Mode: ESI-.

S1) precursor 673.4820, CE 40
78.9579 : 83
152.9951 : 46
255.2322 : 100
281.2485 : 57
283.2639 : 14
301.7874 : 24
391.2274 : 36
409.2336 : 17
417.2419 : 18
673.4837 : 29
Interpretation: Head-group and chain ions give phosphatidic acid: PA 16:0_18:1, C37H71O8P, [M-H]-. Eluted at 5.9 min.
Peaks:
  673.4837 C37H70O8P- precursor
  417.2419 C21H38O6P-
  283.2639 C18H35O2-
  281.2485 C18H33O2-
  255.2322 C16H31O2-
  152.9951 C3H6O5P-

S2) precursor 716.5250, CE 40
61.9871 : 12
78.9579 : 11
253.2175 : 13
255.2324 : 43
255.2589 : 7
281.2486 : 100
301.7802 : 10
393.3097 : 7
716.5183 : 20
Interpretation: Composition C39H75NO8P-; not identified further. Eluted at 5.9 min.
Peaks:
  716.5183 C39H75NO8P- precursor
  281.2486 C18H33O2-
  255.2324 C16H31O2-
  253.2175 C16H29O2-

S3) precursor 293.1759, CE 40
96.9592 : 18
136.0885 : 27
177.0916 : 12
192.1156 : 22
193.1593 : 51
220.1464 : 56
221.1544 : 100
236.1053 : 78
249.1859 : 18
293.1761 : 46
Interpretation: Level 4: C17H25O4-. Eluted at 6.2 min.
Peaks:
  293.1761 C17H25O4- precursor
  249.1859 C16H25O2-
  236.1053 C13H16O4-•
  221.1544 C14H21O2-
  220.1464 C14H20O2-•
  193.1593 C13H21O-
  192.1156 C12H16O2-•
  177.0916 C11H13O2-
  136.0885 C9H12O-•

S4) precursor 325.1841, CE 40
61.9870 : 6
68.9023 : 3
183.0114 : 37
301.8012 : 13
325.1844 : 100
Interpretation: Composition C18H29O3S-; not identified further. Eluted at 6.3 min.
Peaks:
  325.1844 C18H29O3S- precursor
  183.0114 C8H7O3S-

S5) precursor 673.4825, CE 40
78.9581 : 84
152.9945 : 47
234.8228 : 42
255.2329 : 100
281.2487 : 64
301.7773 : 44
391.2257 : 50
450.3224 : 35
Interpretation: Head-group and chain ions give phosphatidic acid: PA 16:0_18:1, C37H71O8P, [M-H]-. Eluted at 6.3 min.
Peaks:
  391.2257 C19H36O6P-
  281.2487 C18H33O2-
  255.2329 C16H31O2-
  78.9581 O3P-

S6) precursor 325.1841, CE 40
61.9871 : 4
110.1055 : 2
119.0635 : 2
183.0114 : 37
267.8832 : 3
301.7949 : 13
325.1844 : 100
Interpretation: Composition C18H29O3S-; not identified further. Eluted at 6.4 min.
Peaks:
  325.1844 C18H29O3S- precursor
  183.0114 C8H7O3S-

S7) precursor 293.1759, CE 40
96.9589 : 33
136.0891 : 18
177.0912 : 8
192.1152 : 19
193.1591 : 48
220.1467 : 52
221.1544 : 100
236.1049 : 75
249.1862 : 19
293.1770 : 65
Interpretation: Ion C17H25O4-; neutral C15H22O2, RDBE 5; structure open. Eluted at 6.4 min.
Peaks:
  293.1770 C17H25O4- precursor
  249.1862 C16H25O2-
  236.1049 C13H16O4-•
  221.1544 C14H21O2-
  220.1467 C14H20O2-•
  193.1591 C13H21O-
  192.1152 C12H16O2-•
  177.0912 C11H13O2-
  136.0891 C9H12O-•

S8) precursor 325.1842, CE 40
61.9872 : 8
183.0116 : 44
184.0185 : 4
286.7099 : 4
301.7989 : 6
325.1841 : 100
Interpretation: Composition C18H29O3S-; not identified further. Eluted at 6.4 min.
Peaks:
  325.1841 C18H29O3S- precursor
  183.0116 C8H7O3S-

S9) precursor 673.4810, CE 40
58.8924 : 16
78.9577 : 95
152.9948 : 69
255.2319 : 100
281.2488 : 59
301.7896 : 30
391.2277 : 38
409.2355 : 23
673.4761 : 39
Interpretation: phosphatidic acid; PA 16:0_18:1; C37H71O8P; [M-H]-. Eluted at 6.6 min.
Peaks:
  673.4761 C37H70O8P- precursor
  409.2355 C19H38O7P-
  281.2488 C18H33O2-

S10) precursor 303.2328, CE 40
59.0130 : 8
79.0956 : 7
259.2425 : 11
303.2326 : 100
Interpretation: C20H31O2-; most likely C20H32O2 as [M-H]-. No structure assigned. Eluted at 6.8 min.
Peaks:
  303.2326 C20H31O2- precursor
  259.2425 C19H31-
  59.0130 C2H3O2-

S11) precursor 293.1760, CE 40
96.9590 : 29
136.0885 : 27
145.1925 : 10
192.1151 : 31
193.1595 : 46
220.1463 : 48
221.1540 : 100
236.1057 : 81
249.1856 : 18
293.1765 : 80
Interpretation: The ion is best explained as C17H25O4-. Eluted at 6.8 min.
Peaks:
  293.1765 C17H25O4- precursor
  249.1856 C16H25O2-
  236.1057 C13H16O4-•
  221.1540 C14H21O2-
  220.1463 C14H20O2-•
  193.1595 C13H21O-
  192.1151 C12H16O2-•
  136.0885 C9H12O-•

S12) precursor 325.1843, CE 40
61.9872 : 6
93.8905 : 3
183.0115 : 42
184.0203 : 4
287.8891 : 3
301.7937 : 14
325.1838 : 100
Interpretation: Composition C18H29O3S-; not identified further. Eluted at 6.9 min.
Peaks:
  325.1838 C18H29O3S- precursor
  184.0203 C8H8O3S-•
  183.0115 C8H7O3S-

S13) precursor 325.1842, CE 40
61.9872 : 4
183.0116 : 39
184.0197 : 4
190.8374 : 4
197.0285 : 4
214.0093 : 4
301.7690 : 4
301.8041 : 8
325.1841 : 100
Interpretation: Composition C18H29O3S-; not identified further. Likely class: Benzene and substituted derivatives. Eluted at 7.1 min.
Peaks:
  325.1841 C18H29O3S- precursor
  197.0285 C9H9O3S-
  184.0197 C8H8O3S-•
  183.0116 C8H7O3S-

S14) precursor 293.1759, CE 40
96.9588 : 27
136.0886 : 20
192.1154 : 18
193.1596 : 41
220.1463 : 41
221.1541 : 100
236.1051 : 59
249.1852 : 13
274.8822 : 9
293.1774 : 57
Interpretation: The ion is best explained as C17H25O4-. Eluted at 7.3 min.
Peaks:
  293.1774 C17H25O4- precursor
  249.1852 C16H25O2-
  236.1051 C13H16O4-•
  221.1541 C14H21O2-
  220.1463 C14H20O2-•
  193.1596 C13H21O-
  192.1154 C12H16O2-•
  136.0886 C9H12O-•

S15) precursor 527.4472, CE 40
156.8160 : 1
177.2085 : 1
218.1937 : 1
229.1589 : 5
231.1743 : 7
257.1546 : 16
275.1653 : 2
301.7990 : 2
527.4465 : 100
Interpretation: C35H59O3-; most likely C35H60O3 as [M-H]-. No structure assigned. Eluted at 7.4 min.
Peaks:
  527.4465 C35H59O3- precursor
  275.1653 C17H23O3-
  257.1546 C17H21O2-
  229.1589 C16H21O-
Structure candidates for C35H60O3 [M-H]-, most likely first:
  CCCCCCCCCCCCCCCCCCOC(=O)C=Cc1cc(C(C)(C)C)c(O)c(C(C)(C)C)c1: 23%
  CCCCCCCCCCCCCCCCCCOC(=O)C=Cc1cc(C(C)(C)C)cc(C(C)(C)C)c1O: 8%
  octadecyl 2-(3,5-ditert-butyl-2-hydroxyphenyl)prop-2-enoate, C=C(C(=O)OCCCCCCCCCCCCCCCCCC)c1cc(C(C)(C)C)cc(C(C)(C)C)c1O: 3%
  other: 66%

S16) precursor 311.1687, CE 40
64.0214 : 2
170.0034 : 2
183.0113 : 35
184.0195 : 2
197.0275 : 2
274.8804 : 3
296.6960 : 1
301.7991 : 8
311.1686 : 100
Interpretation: C17H27O3S-; most likely C17H28O3S as [M-H]-. No structure assigned. Likely class: Benzene and substituted derivatives. Eluted at 7.4 min.
Peaks:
  311.1686 C17H27O3S- precursor
  197.0275 C9H9O3S-
  183.0113 C8H7O3S-
Structure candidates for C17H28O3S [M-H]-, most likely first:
  4-undecan-3-ylbenzenesulfonic acid, CCCCCCCCC(CC)c1ccc(S(=O)(=O)O)cc1: 13%
  4-undecan-6-ylbenzenesulfonic acid, CCCCCC(CCCCC)c1ccc(S(=O)(=O)O)cc1: 11%
  C11-LAS, CCCCCCC(CCCC)c1ccc(S(=O)(=O)O)cc1: 7%
  4-undecan-2-ylbenzenesulfonic acid, CCCCCCCCCC(C)c1ccc(S(=O)(=O)O)cc1: 7%
  other: 62%

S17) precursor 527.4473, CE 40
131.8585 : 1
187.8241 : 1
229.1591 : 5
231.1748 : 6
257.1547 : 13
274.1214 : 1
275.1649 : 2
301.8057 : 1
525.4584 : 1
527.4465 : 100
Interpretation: C35H59O3-; most likely C35H60O3 as [M-H]-. No structure assigned. Eluted at 7.4 min.
Peaks:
  527.4465 C35H59O3- precursor
  275.1649 C17H23O3-
  257.1547 C17H21O2-
  231.1748 C16H23O-
  229.1591 C16H21O-
Structure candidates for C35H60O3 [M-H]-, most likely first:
  CCCCCCCCCCCCCCCCCCOC(=O)C=Cc1cc(C(C)(C)C)c(O)c(C(C)(C)C)c1: 23%
  CCCCCCCCCCCCCCCCCCOC(=O)C=Cc1cc(C(C)(C)C)cc(C(C)(C)C)c1O: 8%
  octadecyl 2-(3,5-ditert-butyl-2-hydroxyphenyl)prop-2-enoate, C=C(C(=O)OCCCCCCCCCCCCCCCCCC)c1cc(C(C)(C)C)cc(C(C)(C)C)c1O: 3%
  other: 66%

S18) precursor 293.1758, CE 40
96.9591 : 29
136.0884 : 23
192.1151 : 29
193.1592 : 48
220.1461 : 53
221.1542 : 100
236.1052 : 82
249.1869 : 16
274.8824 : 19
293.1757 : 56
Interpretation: Level 4: C17H25O4-. Eluted at 7.6 min.
Peaks:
  293.1757 C17H25O4- precursor
  249.1869 C16H25O2-
  236.1052 C13H16O4-•
  221.1542 C14H21O2-
  220.1461 C14H20O2-•
  193.1592 C13H21O-
  192.1151 C12H16O2-•
  136.0884 C9H12O-•

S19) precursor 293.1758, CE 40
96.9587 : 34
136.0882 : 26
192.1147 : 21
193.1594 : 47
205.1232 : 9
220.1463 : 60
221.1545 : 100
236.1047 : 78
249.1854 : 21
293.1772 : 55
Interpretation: Precursor ion composition C17H25O4-; no structure assigned. Eluted at 7.6 min.
Peaks:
  293.1772 C17H25O4- precursor
  249.1854 C16H25O2-
  236.1047 C13H16O4-•
  221.1545 C14H21O2-
  220.1463 C14H20O2-•
  205.1232 C13H17O2-
  193.1594 C13H21O-
  192.1147 C12H16O2-•

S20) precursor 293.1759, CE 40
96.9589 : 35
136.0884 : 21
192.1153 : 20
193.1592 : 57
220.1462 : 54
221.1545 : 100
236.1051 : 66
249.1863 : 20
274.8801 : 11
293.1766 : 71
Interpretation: Formula only (level 4): ion C17H25O4-; adduct uncertain. Eluted at 7.8 min.
Peaks:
  293.1766 C17H25O4- precursor
  249.1863 C16H25O2-
  236.1051 C13H16O4-•
  221.1545 C14H21O2-
  220.1462 C14H20O2-•
  193.1592 C13H21O-
  192.1153 C12H16O2-•
  136.0884 C9H12O-•

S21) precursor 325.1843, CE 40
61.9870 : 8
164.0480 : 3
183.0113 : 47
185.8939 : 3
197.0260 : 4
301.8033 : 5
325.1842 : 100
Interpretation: Composition C18H29O3S-; not identified further. Likely class: Benzene and substituted derivatives. Eluted at 7.8 min.
Peaks:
  325.1842 C18H29O3S- precursor
  183.0113 C8H7O3S-

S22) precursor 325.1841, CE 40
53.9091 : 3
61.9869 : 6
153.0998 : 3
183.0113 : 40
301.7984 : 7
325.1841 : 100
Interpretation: Composition C18H29O3S-; not identified further. Likely class: Benzene and substituted derivatives. Eluted at 7.9 min.
Peaks:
  325.1841 C18H29O3S- precursor
  183.0113 C8H7O3S-

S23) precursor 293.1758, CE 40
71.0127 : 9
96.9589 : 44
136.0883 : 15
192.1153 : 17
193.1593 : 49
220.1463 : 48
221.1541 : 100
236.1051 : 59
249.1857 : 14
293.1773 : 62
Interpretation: Formula only (level 4): ion C17H25O4-; adduct uncertain. Eluted at 8.0 min.
Peaks:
  293.1773 C17H25O4- precursor
  249.1857 C16H25O2-
  236.1051 C13H16O4-•
  221.1541 C14H21O2-
  220.1463 C14H20O2-•
  193.1593 C13H21O-
  192.1153 C12H16O2-•

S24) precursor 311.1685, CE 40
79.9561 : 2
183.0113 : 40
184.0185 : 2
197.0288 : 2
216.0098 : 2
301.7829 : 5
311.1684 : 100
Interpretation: C17H27O3S-; most likely C17H28O3S as [M-H]-. No structure assigned. Eluted at 8.0 min.
Peaks:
  311.1684 C17H27O3S- precursor
  197.0288 C9H9O3S-
  183.0113 C8H7O3S-
Structure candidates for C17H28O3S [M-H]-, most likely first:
  4-undecan-3-ylbenzenesulfonic acid, CCCCCCCCC(CC)c1ccc(S(=O)(=O)O)cc1: 13%
  4-undecan-6-ylbenzenesulfonic acid, CCCCCC(CCCCC)c1ccc(S(=O)(=O)O)cc1: 11%
  C11-LAS, CCCCCCC(CCCC)c1ccc(S(=O)(=O)O)cc1: 7%
  4-undecan-2-ylbenzenesulfonic acid, CCCCCCCCCC(C)c1ccc(S(=O)(=O)O)cc1: 7%
  other: 62%

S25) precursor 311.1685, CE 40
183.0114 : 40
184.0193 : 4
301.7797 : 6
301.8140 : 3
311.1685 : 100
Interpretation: C17H27O3S-; most likely C17H28O3S as [M-H]-. No structure assigned. Eluted at 8.2 min.
Peaks:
  311.1685 C17H27O3S- precursor
  184.0193 C8H8O3S-•
  183.0114 C8H7O3S-
Structure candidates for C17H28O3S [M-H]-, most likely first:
  4-undecan-3-ylbenzenesulfonic acid, CCCCCCCCC(CC)c1ccc(S(=O)(=O)O)cc1: 13%
  4-undecan-6-ylbenzenesulfonic acid, CCCCCC(CCCCC)c1ccc(S(=O)(=O)O)cc1: 11%
  C11-LAS, CCCCCCC(CCCC)c1ccc(S(=O)(=O)O)cc1: 7%
  4-undecan-2-ylbenzenesulfonic acid, CCCCCCCCCC(C)c1ccc(S(=O)(=O)O)cc1: 7%
  other: 62%

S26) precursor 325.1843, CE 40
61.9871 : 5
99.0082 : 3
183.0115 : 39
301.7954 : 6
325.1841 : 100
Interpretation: Composition C18H29O3S-; not identified further. Eluted at 8.3 min.
Peaks:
  325.1841 C18H29O3S- precursor
  183.0115 C8H7O3S-
  99.0082 C4H3O3-

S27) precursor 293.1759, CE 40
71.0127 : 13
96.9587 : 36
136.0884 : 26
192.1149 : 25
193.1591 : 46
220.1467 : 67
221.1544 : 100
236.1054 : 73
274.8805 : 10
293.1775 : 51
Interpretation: Formula only (level 4): ion C17H25O4-; adduct uncertain. Eluted at 8.4 min.
Peaks:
  293.1775 C17H25O4- precursor
  236.1054 C13H16O4-•
  221.1544 C14H21O2-
  220.1467 C14H20O2-•
  193.1591 C13H21O-
  192.1149 C12H16O2-•

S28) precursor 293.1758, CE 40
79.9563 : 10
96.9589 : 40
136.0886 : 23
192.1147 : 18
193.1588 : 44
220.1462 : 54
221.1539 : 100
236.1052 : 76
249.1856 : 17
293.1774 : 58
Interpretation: Level 4: C17H25O4-. Eluted at 8.6 min.
Peaks:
  293.1774 C17H25O4- precursor
  249.1856 C16H25O2-
  236.1052 C13H16O4-•
  221.1539 C14H21O2-
  220.1462 C14H20O2-•
  192.1147 C12H16O2-•
  136.0886 C9H12O-•

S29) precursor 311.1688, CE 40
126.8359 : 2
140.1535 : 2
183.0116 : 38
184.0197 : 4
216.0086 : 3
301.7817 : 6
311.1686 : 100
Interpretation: C17H27O3S-; most likely C17H28O3S as [M-H]-. No structure assigned. Eluted at 8.7 min.
Peaks:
  311.1686 C17H27O3S- precursor
  183.0116 C8H7O3S-
Structure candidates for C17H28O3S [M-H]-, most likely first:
  4-undecan-3-ylbenzenesulfonic acid, CCCCCCCCC(CC)c1ccc(S(=O)(=O)O)cc1: 13%
  4-undecan-6-ylbenzenesulfonic acid, CCCCCC(CCCCC)c1ccc(S(=O)(=O)O)cc1: 11%
  C11-LAS, CCCCCCC(CCCC)c1ccc(S(=O)(=O)O)cc1: 7%
  4-undecan-2-ylbenzenesulfonic acid, CCCCCCCCCC(C)c1ccc(S(=O)(=O)O)cc1: 7%
  other: 62%

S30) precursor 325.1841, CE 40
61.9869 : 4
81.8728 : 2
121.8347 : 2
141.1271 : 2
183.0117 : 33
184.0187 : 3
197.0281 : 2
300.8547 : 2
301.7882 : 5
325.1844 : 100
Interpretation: Composition C18H29O3S-; not identified further. Eluted at 8.9 min.
Peaks:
  325.1844 C18H29O3S- precursor
  197.0281 C9H9O3S-
  183.0117 C8H7O3S-

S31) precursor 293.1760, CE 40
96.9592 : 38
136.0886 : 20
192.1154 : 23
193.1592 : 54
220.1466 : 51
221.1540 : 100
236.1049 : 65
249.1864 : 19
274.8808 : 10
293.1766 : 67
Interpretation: Level 4: C17H25O4-. Eluted at 9.0 min.
Peaks:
  293.1766 C17H25O4- precursor
  249.1864 C16H25O2-
  236.1049 C13H16O4-•
  221.1540 C14H21O2-
  220.1466 C14H20O2-•
  193.1592 C13H21O-
  192.1154 C12H16O2-•
  136.0886 C9H12O-•

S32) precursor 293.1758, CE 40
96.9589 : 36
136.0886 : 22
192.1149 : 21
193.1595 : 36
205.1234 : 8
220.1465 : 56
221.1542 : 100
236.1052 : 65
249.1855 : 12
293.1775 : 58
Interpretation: Formula only (level 4): ion C17H25O4-; adduct uncertain. Eluted at 9.1 min.
Peaks:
  293.1775 C17H25O4- precursor
  249.1855 C16H25O2-
  236.1052 C13H16O4-•
  221.1542 C14H21O2-
  220.1465 C14H20O2-•
  205.1234 C13H17O2-
  193.1595 C13H21O-
  192.1149 C12H16O2-•
  136.0886 C9H12O-•

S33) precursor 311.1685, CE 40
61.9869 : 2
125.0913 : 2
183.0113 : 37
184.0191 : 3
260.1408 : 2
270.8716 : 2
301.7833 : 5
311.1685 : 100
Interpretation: C17H27O3S-; most likely C17H28O3S as [M-H]-. No structure assigned. Eluted at 9.3 min.
Peaks:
  311.1685 C17H27O3S- precursor
  183.0113 C8H7O3S-
Structure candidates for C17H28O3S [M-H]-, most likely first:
  4-undecan-3-ylbenzenesulfonic acid, CCCCCCCCC(CC)c1ccc(S(=O)(=O)O)cc1: 13%
  4-undecan-6-ylbenzenesulfonic acid, CCCCCC(CCCCC)c1ccc(S(=O)(=O)O)cc1: 11%
  C11-LAS, CCCCCCC(CCCC)c1ccc(S(=O)(=O)O)cc1: 7%
  4-undecan-2-ylbenzenesulfonic acid, CCCCCCCCCC(C)c1ccc(S(=O)(=O)O)cc1: 7%
  other: 62%

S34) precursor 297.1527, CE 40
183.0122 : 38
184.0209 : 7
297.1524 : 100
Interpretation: C16H25O3S-; most likely C16H26O3S as [M-H]-. No structure assigned. Eluted at 9.4 min.
Peaks:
  297.1524 C16H25O3S- precursor
  184.0209 C8H8O3S-•
  183.0122 C8H7O3S-
Structure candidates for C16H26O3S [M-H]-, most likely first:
  4-decan-3-ylbenzenesulfonic acid, CCCCCCCC(CC)c1ccc(S(=O)(=O)O)cc1: 19%
  4-decan-2-ylbenzenesulfonic acid, CCCCCCCCC(C)c1ccc(S(=O)(=O)O)cc1: 7%
  4-decylbenzenesulfonic acid, CCCCCCCCCCc1ccc(S(=O)(=O)O)cc1: 5%
  4-decan-5-ylbenzenesulfonic acid, CCCCCC(CCCC)c1ccc(S(=O)(=O)O)cc1: 4%
  C10-LAS, CCCCCCC(CCC)c1ccc(S(=O)(=O)O)cc1: 4%
  other: 61%

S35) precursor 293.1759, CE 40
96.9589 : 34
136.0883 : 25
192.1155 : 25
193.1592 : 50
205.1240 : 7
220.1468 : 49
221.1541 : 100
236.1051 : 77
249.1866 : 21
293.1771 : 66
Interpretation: Precursor ion composition C17H25O4-; no structure assigned. Eluted at 9.4 min.
Peaks:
  293.1771 C17H25O4- precursor
  249.1866 C16H25O2-
  236.1051 C13H16O4-•
  221.1541 C14H21O2-
  220.1468 C14H20O2-•
  205.1240 C13H17O2-
  193.1592 C13H21O-
  192.1155 C12H16O2-•

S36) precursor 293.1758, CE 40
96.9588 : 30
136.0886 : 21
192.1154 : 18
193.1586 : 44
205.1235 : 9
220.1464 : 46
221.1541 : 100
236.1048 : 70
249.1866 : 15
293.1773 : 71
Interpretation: Level 4: C17H25O4-. Eluted at 9.7 min.
Peaks:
  293.1773 C17H25O4- precursor
  249.1866 C16H25O2-
  236.1048 C13H16O4-•
  221.1541 C14H21O2-
  220.1464 C14H20O2-•
  205.1235 C13H17O2-
  192.1154 C12H16O2-•
  136.0886 C9H12O-•

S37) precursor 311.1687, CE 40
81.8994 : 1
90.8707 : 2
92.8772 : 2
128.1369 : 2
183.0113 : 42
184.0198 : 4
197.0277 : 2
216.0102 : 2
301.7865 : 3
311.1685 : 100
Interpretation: C17H27O3S-; most likely C17H28O3S as [M-H]-. No structure assigned. Eluted at 9.9 min.
Peaks:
  311.1685 C17H27O3S- precursor
  197.0277 C9H9O3S-
  184.0198 C8H8O3S-•
  183.0113 C8H7O3S-
Structure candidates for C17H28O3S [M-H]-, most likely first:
  4-undecan-3-ylbenzenesulfonic acid, CCCCCCCCC(CC)c1ccc(S(=O)(=O)O)cc1: 13%
  4-undecan-6-ylbenzenesulfonic acid, CCCCCC(CCCCC)c1ccc(S(=O)(=O)O)cc1: 11%
  C11-LAS, CCCCCCC(CCCC)c1ccc(S(=O)(=O)O)cc1: 7%
  4-undecan-2-ylbenzenesulfonic acid, CCCCCCCCCC(C)c1ccc(S(=O)(=O)O)cc1: 7%
  other: 62%

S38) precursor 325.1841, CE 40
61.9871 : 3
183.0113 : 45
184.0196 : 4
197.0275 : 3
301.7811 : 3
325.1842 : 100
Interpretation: C18H29O3S-; most likely C18H30O3S as [M-H]-. No structure assigned. Eluted at 10.1 min.
Peaks:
  325.1842 C18H29O3S- precursor
  197.0275 C9H9O3S-
  183.0113 C8H7O3S-
Structure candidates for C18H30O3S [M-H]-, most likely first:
  Dodecylbenzenesulfonic acid, CCCCCCCCCCCCc1ccc(S(=O)(=O)O)cc1: 30%
  4-dodecan-3-ylbenzenesulfonic acid, CCCCCCCCCC(CC)c1ccc(S(=O)(=O)O)cc1: 8%
  other: 62%

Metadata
MS platform: Thermo Q Exactive HF hybrid Orbitrap
This injection: run type: blank
Data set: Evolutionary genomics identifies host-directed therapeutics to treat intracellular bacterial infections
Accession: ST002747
